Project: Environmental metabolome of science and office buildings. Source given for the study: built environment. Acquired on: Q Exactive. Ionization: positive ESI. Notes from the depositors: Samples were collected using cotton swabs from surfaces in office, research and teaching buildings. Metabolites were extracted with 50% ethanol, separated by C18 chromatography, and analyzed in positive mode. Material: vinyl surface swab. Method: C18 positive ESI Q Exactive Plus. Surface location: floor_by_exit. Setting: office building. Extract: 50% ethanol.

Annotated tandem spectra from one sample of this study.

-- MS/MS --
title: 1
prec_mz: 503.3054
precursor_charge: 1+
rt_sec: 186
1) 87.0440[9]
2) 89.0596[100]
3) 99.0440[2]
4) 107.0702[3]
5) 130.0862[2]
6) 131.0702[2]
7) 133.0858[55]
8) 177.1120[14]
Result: C22H46O12, seen as [M+H]+. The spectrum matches undecaethylene glycol, OCCOCCOCCOCCOCCOCCOCCOCCOCCOCCOCCO (MSI level 2). Regioisomers cannot be ruled out by MS2. Class: Organooxygen compounds.
Peaks: 177.1120: C8H17O4+ from *CCOCCOCCOCCO; 133.0858: C6H13O3+ from *CCOCCOCCO; 131.0702: C6H11O3+; 107.0702: C4H11O3+ from *OCCOCCO; 89.0596: C4H9O2+ from *CCOCCO; 87.0440: C4H7O2+

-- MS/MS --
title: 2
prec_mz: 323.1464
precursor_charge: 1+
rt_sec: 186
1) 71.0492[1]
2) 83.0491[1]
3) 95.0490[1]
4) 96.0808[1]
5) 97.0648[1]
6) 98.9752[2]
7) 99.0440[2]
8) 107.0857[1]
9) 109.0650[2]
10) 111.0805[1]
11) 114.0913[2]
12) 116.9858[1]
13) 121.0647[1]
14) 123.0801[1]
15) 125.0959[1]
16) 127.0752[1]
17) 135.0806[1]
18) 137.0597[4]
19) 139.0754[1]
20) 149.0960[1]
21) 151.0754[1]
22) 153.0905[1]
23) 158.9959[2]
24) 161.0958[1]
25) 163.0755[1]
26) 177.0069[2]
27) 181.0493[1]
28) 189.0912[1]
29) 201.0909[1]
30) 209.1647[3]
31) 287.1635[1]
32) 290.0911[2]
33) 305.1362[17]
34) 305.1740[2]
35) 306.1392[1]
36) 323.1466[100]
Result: C15H24NaO6+; most likely C15H24O6 as [M+Na]+. No structure assigned. Estimated probability 0.92.
Peaks: 323.1466: precursor; 305.1362: C15H22NaO5+; 201.0909: C13H13O2+; 189.0912: C12H13O2+; 181.0493: C9H9O4+; 163.0755: C10H11O2+; 161.0958: C11H13O+; 153.0905: C9H13O2+; 151.0754: C9H11O2+; 149.0960: C10H13O+; 139.0754: C8H11O2+; 137.0597: C8H9O2+; 135.0806: C9H11O+; 127.0752: C7H11O2+; 125.0959: C8H13O+; 123.0801: C8H11O+; 121.0647: C8H9O+; 111.0805: C7H11O+; 109.0650: C7H9O+; 107.0857: C8H11+; 99.0440: C5H7O2+; 97.0648: C6H9O+; 95.0490: C6H7O+; 83.0491: C5H7O+; 71.0492: C4H7O+

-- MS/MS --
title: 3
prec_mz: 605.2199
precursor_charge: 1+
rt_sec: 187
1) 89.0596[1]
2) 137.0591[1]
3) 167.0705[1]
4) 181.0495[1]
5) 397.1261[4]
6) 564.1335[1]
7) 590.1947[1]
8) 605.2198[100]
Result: Composition C28H38NaO13+; not identified further. Estimated probability 0.96.
Possible structures for C28H38O13 [M+Na]+ (probability): 15% COc1cc(C2c3c(cc(OC)c(O)c3OC)CC(CO)C2C2(OC)OC(CO)C(O)C(O)C2O)cc(OC)c1O; 6% COc1cc(C2OC(c3cc(OC)c(O)c(OC)c3)C(COC3OC(C)C(O)C(O)C3O)C2CO)cc(OC)c1O; 79% none of these
Peaks: 605.2198: precursor; 590.1947: C27H35NaO13+•; 397.1261: C20H22NaO7+; 181.0495: C9H9O4+; 167.0705: C9H11O3+; 137.0591: C8H9O2+; 89.0596: C4H9O2+

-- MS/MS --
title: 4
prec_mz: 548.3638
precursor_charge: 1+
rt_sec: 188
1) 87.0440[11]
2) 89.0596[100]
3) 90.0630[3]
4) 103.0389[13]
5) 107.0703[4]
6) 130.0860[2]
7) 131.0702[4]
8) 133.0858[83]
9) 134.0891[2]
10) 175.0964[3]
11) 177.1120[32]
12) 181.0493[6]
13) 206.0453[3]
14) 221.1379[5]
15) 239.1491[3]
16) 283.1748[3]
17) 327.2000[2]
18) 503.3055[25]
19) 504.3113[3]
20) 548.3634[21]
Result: C24H54NO12+; most likely C24H50O12 as [M+NH4]+. No structure assigned. Class: Organooxygen compounds. Estimated probability 0.93.
Possible structures for C24H50O12 [M+NH4]+ (probability): 13% CCOCCOCCOCCOCCOCCOCCOCCOCCOCCOCCOCCO (in silico); 87% none of these
Peaks: 548.3634: precursor; 503.3055: C22H47O12+; 221.1379: C10H21O5+; 181.0493: C9H9O4+; 177.1120: C8H17O4+; 133.0858: C6H13O3+; 131.0702: C6H11O3+; 103.0389: C4H7O3+; 89.0596: C4H9O2+; 87.0440: C4H7O2+

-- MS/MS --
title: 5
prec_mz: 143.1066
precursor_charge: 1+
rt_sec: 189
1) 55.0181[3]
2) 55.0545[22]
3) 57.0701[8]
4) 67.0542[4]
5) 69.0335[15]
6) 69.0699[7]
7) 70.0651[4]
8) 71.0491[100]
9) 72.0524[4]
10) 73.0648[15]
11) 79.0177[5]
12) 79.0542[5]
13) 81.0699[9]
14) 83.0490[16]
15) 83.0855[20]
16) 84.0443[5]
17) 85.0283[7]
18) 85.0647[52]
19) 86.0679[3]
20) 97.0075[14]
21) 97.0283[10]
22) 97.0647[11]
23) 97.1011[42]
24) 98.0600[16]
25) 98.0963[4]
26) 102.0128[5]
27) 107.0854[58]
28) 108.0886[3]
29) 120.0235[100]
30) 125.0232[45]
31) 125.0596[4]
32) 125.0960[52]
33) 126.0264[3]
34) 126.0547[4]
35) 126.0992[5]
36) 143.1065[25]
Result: Composition C8H15O2+; not identified further. Estimated probability 1.00.
Peaks: 143.1065: precursor; 125.0960: C8H13O+; 107.0854: C8H11+; 97.1011: C7H13+; 97.0647: C6H9O+; 85.0647: C5H9O+; 85.0283: C4H5O2+; 83.0855: C6H11+; 83.0490: C5H7O+; 81.0699: C6H9+; 79.0542: C6H7+; 73.0648: C4H9O+; 71.0491: C4H7O+; 69.0699: C5H9+; 69.0335: C4H5O+; 67.0542: C5H7+; 57.0701: C4H9+; 55.0545: C4H7+
